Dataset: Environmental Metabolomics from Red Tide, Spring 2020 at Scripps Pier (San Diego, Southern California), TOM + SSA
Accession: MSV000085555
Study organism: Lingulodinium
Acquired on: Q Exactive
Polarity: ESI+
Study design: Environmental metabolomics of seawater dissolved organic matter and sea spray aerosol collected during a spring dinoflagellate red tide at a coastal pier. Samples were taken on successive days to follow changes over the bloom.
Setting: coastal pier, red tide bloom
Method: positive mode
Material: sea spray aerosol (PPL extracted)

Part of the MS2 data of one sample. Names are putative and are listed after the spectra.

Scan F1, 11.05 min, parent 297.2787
297.2786[1.000] (precursor),279.2318[0.105],261.2570[0.125],256.2638[0.171],163.1484[0.082] (C12H19+),151.1479[0.101] (C11H19+),149.1330[0.162] (C11H17+),137.1330[0.152] (C10H17+),135.1169[0.131] (C10H15+),123.1171[0.291] (C9H15+),
121.1015[0.202],113.0965[0.098] (C7H13O+),109.1016[0.495] (C8H13+),107.0858[0.134] (C8H11+),99.0812[0.087] (C6H11O+),97.1016[0.306] (C7H13+),95.0860[0.659] (C7H11+),93.0704[0.145] (C7H9+),85.1018[0.081] (C6H13+),85.0652[0.146] (C5H9O+),
83.0861[0.319] (C6H11+),81.0705[0.384] (C6H9+)
Scan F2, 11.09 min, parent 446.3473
327.3040[0.061],275.2995[0.053],274.1064[0.048],199.9578[0.047],199.0964[0.191] (C10H15O4+),171.1380[1.000] (C10H19O2+),169.1204[0.047],139.0752[0.060] (C8H11O2+),137.0961[0.045],137.0596[0.048] (C8H9O2+),
133.1010[0.083],128.8669[0.050],123.1169[0.057] (C9H15+),121.1016[0.045],113.0605[0.056] (C6H9O2+),109.1017[0.158] (C8H13+),109.0653[0.106] (C7H9O+),99.0448[0.095] (C5H7O2+),95.0862[0.153] (C7H11+),95.0500[0.057] (C6H7O+),
83.0864[0.082] (C6H11+),81.0706[0.094] (C6H9+)
Scan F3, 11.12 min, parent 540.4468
523.4226[0.109] (C28H59O8+),233.1755[0.105] (C12H25O4+),229.2153[0.258],175.1331[0.104] (C9H19O3+),171.1745[0.190] (C11H23O+),133.0860[0.185],123.1169[0.130] (C9H15+),117.0913[1.000] (C6H13O2+),115.0761[0.116] (C6H11O2+),113.1329[0.257] (C8H17+),
111.1175[0.156] (C8H15+),109.1018[0.187] (C8H13+),107.0859[0.119] (C8H11+),103.0757[0.123] (C5H11O2+),101.0966[0.183] (C6H13O+),101.0602[0.091] (C5H9O2+),97.1017[0.277] (C7H13+),95.0862[0.175] (C7H11+),89.0603[0.414],85.1018[0.141] (C6H13+),
83.0862[0.206] (C6H11+),81.0705[0.099] (C6H9+)
Scan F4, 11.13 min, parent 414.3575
396.3468[0.127] (C24H46NO3+),293.2840[0.124] (C20H37O+),275.2737[0.044],149.1331[0.021],135.1172[0.042] (C10H15+),125.1325[0.041] (C9H17+),123.1172[0.029],121.1016[0.046],119.0861[0.023],111.1171[0.120] (C8H15+),
109.1016[0.057] (C8H13+),107.0860[0.035],105.0703[0.036],104.0711[1.000] (C4H10NO2+),102.0555[0.136] (C4H8NO2+),97.1017[0.253] (C7H13+),95.0863[0.077] (C7H11+),93.0705[0.026],85.1018[0.050] (C6H13+),83.0862[0.215] (C6H11+),
81.0706[0.078] (C6H9+)
Scan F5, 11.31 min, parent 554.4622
257.2488[0.076] (C16H33O2+),233.1750[0.085] (C12H25O4+),229.2160[0.185] (C14H29O2+),175.1330[0.141] (C9H19O3+),171.1745[0.107] (C11H23O+),137.1325[0.096] (C10H17+),133.0859[0.071],121.1016[0.086],117.0913[1.000] (C6H13O2+),115.0761[0.076] (C6H11O2+),
113.1330[0.245] (C8H17+),111.1173[0.134] (C8H15+),109.1017[0.173] (C8H13+),105.0704[0.275] (C8H9+),101.0967[0.140] (C6H13O+),97.1016[0.286] (C7H13+),95.0862[0.083] (C7H11+),91.9484[0.061],89.0602[0.232],85.1017[0.170] (C6H13+),
83.0861[0.154] (C6H11+),81.0705[0.091] (C6H9+)
Scan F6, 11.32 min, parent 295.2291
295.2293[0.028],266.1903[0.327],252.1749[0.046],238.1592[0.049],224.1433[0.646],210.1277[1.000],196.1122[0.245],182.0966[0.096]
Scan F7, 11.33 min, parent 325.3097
325.3106[1.000] (precursor),311.9988[0.104],307.2643[0.151],179.1795[0.125] (C13H23+),163.1483[0.122] (C12H19+),151.1481[0.129] (C11H19+),149.1324[0.148] (C11H17+),137.1323[0.270] (C10H17+),135.1173[0.175] (C10H15+),127.1115[0.104] (C8H15O+),
123.1171[0.499] (C9H15+),121.1018[0.200],113.0964[0.161] (C7H13O+),111.1171[0.195] (C8H15+),109.1015[0.792] (C8H13+),107.0861[0.195] (C8H11+),97.1016[0.354] (C7H13+),95.0860[0.847] (C7H11+),85.1017[0.123] (C6H13+),85.0654[0.191] (C5H9O+),
83.0861[0.406] (C6H11+),81.0705[0.556] (C6H9+)
Scan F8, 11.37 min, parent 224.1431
224.1436[1.000] (precursor),209.1196[0.123] (C15H15N+•),194.0971[0.024] (C14H12N+),182.0965[0.245] (C13H12N+),180.0811[0.043] (C13H10N+),169.0889[0.130] (C12H11N+•),159.9691[0.160],152.0934[0.021],141.9586[0.160],131.9745[0.061],
120.0888[0.023],119.0850[0.029] (C9H11+),113.9639[0.172],95.0492[0.023]
Scan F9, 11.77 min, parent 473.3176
473.3175[0.061] (precursor),417.2550[0.301] (C25H38O3P+),361.1924[1.000] (C21H30O3P+),305.1298[0.563] (C17H22O3P+),249.0672[0.388] (C13H14O3P+)
Scan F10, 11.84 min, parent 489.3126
489.3092[0.049] (precursor),433.2501[0.287] (C25H38O4P+),377.1876[1.000] (C21H30O4P+),321.1250[0.652] (C17H22O4P+),265.0624[0.577] (C13H14O4P+)
Scan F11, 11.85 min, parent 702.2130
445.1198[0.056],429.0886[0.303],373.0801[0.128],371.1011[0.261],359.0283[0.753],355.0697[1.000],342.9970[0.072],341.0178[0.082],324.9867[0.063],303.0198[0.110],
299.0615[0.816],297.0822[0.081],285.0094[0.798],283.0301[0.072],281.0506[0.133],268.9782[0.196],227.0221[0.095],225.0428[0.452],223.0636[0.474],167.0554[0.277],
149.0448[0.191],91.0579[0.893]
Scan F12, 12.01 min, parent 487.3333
487.3344[0.074] (precursor),431.2710[0.355] (C26H40O3P+),375.2085[1.000] (C22H32O3P+),319.1458[0.548] (C18H24O3P+),263.0833[0.385] (C14H16O3P+)
Scan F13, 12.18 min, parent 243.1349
243.1355[0.195] (precursor),220.1195[0.800],202.1087[0.972] (C10H12N5+),179.0929[0.468],163.0984[0.035],161.0822[1.000] (C8H9N4+),134.0717[0.044] (C7H8N3+),133.1019[0.040],121.0636[0.028],120.0564[0.099] (C6H6N3+),
119.0864[0.066],109.1026[0.026],109.0655[0.036],107.0862[0.025],105.0703[0.035],97.0771[0.041] (C5H9N2+),97.0659[0.027],95.0863[0.031],95.0499[0.032],91.0544[0.027],
79.9115[0.024],78.0153[0.031]
Scan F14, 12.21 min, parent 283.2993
265.1451[0.103],158.8816[0.062],135.1176[0.067],125.1330[0.106] (C9H17+),123.0811[0.089],121.1017[0.131],119.0499[0.202],115.1123[0.071] (C7H15O+),111.1171[0.502] (C8H15+),109.1019[0.156] (C8H13+),
107.0862[0.088],101.0967[0.086] (C6H13O+),97.1017[1.000] (C7H13+),95.0865[0.209] (C7H11+),89.0605[0.114],85.1018[0.314] (C6H13+),85.0655[0.076] (C5H9O+),83.0861[0.965] (C6H11+),83.0498[0.072],81.0708[0.241] (C6H9+),
79.0551[0.064],78.0136[0.066]
Scan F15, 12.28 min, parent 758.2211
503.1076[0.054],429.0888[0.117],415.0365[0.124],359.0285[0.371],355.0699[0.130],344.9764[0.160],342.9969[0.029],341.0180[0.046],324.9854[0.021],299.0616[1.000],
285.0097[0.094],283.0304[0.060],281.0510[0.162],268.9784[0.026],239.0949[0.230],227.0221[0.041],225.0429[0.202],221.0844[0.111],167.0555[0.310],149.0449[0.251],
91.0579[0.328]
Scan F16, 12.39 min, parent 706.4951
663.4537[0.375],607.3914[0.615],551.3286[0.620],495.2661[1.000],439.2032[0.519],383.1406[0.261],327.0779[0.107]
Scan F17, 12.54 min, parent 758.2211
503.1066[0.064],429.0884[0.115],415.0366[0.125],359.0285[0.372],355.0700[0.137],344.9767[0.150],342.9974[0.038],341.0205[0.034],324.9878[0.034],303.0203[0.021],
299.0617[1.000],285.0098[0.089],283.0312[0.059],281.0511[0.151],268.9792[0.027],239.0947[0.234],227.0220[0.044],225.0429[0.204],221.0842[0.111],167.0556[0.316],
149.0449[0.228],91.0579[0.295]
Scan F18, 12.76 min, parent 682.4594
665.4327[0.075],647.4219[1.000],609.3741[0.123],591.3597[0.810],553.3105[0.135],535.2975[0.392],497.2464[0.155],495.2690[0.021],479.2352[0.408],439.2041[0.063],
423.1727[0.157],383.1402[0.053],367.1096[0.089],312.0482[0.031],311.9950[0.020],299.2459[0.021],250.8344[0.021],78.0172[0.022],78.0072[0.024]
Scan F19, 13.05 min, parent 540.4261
540.4261[0.630] (precursor),366.3361[0.041],358.2225[0.037],340.3210[1.000] (C21H42NO2+),313.2735[0.020],300.2899[0.024],288.2901[0.043] (C17H38NO2+),283.2631[0.606] (C18H35O2+),195.1380[0.094] (C12H19O2+),159.1161[0.020],
123.1171[0.319] (C9H15+),109.1013[0.034],104.0712[0.030],102.0918[0.297] (C5H12NO+),95.0860[0.047] (C7H11+),84.0814[0.056] (C5H10N+),81.0705[0.142] (C6H9+)

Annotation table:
F1 (297.2787): Ion C19H37O2+, likely [M+H]+ of C19H36O2; structure open.
F2 (446.3473): Ion C24H48NO6+, likely [M+NH4]+ of C24H44O6; structure open. Likely class: Fatty Acyls.
Ranked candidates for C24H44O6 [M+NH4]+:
  Sorbitan monooleate, CCCCCCCCC=CCCCCCCCC(=O)OCC(O)C1OCC(O)C1O: 0.30
  Stearolac, CCCCCCCCCCCCCCCCCC(=O)OC(C)C(=O)OC(C)C(=O)O: 0.07
  something else: 0.63
F3 (540.4468): Ion C28H62NO8+, likely [M+NH4]+ of C28H58O8; structure open. Likely class: Organooxygen compounds.
F4 (414.3575): The ion is C24H48NO4+. Likely class: Carboxylic acids and derivatives.
F5 (554.4622): Ion C29H64NO8+, likely [M+NH4]+ of C29H60O8; structure open. Likely class: Organooxygen compounds.
Ranked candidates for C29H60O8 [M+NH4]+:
  CCCCCCCCOCC(C)OCC(C)OCC(C)OCC(C)OCC(C)OCC(C)OCC(C)O (in silico): 0.14
  something else: 0.86
F6 (295.2291): Not annotated.
F7 (325.3097): Ion C21H41O2+, likely [M+H]+ of C21H40O2; structure open.
F8 (224.1431): The ion is C16H18N+.
Ranked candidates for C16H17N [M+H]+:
  N-(2-methylprop-1-enyl)-N-phenylaniline, CC(C)=CN(c1ccccc1)c1ccccc1: 0.10
  something else: 0.90
F9 (473.3176): Ion C29H46O3P+, likely [M+H]+ of C29H45O3P; structure open.
Ranked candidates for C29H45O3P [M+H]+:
  CC(C)(C)c1ccc(OP(C)(=O)Oc2ccc(C(C)(C)C)cc2C(C)(C)C)c(C(C)(C)C)c1: 0.25
  bis(2,4-ditert-butylphenyl) methyl phosphite, COP(Oc1ccc(C(C)(C)C)cc1C(C)(C)C)Oc1ccc(C(C)(C)C)cc1C(C)(C)C: 0.14
  Cc1cc(C(C)(C)C)c(OP(O)Oc2ccc(C(C)(C)C)cc2C(C)(C)C)c(C(C)(C)C)c1: 0.11
  something else: 0.50
F10 (489.3126): Ion C29H46O4P+, likely [M+H]+ of C29H45O4P; structure open.
Ranked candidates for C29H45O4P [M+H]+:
  bis(2,4-ditert-butylphenyl) methyl phosphate, COP(=O)(Oc1ccc(C(C)(C)C)cc1C(C)(C)C)Oc1ccc(C(C)(C)C)cc1C(C)(C)C: 0.30
  Cc1cc(C(C)(C)C)c(OP(=O)(O)Oc2ccc(C(C)(C)C)cc2C(C)(C)C)c(C(C)(C)C)c1 (in silico): 0.08
  something else: 0.62
F11 (702.2130): No confident match or formula.
F12 (487.3333): Ion C30H48O3P+, likely [M+H]+ of C30H47O3P; structure open. Likely class: Benzene and substituted derivatives.
Ranked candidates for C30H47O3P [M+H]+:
  CCP(=O)(Oc1ccc(C(C)(C)C)cc1C(C)(C)C)Oc1ccc(C(C)(C)C)cc1C(C)(C)C (in silico): 0.08
  bis(2,4-ditert-butyl-6-methylphenyl) hydrogen phosphite, Cc1cc(C(C)(C)C)cc(C(C)(C)C)c1OP(O)Oc1c(C)cc(C(C)(C)C)cc1C(C)(C)C: 0.06
  bis(2,4-ditert-butylphenyl) ethyl phosphite, CCOP(Oc1ccc(C(C)(C)C)cc1C(C)(C)C)Oc1ccc(C(C)(C)C)cc1C(C)(C)C: 0.04
  bis(2,6-ditert-butyl-4-methylphenyl) hydrogen phosphite, Cc1cc(C(C)(C)C)c(OP(O)Oc2c(C(C)(C)C)cc(C)cc2C(C)(C)C)c(C(C)(C)C)c1: 0.04
  something else: 0.78
F13 (243.1349): The ion is C12H15N6+. This ion alone may not settle the call.
F14 (283.2993): The ion is C19H39O+.
F15 (758.2211): No confident match or formula.
F16 (706.4951): No annotation.
F17 (758.2211): No confident match or formula.
F18 (682.4594): Not annotated.
F19 (540.4261): Ion C31H58NO6+, likely [M+H]+ of C31H57NO6; structure open. Likely class: Fatty Acyls.
Ranked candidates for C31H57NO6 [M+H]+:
  CCCCCCCCCCCCCCCC(=O)OCCN1C(C)(C)CC(OC(=O)CCC(=O)O)CC1(C)C (in silico): 0.23
  something else: 0.77
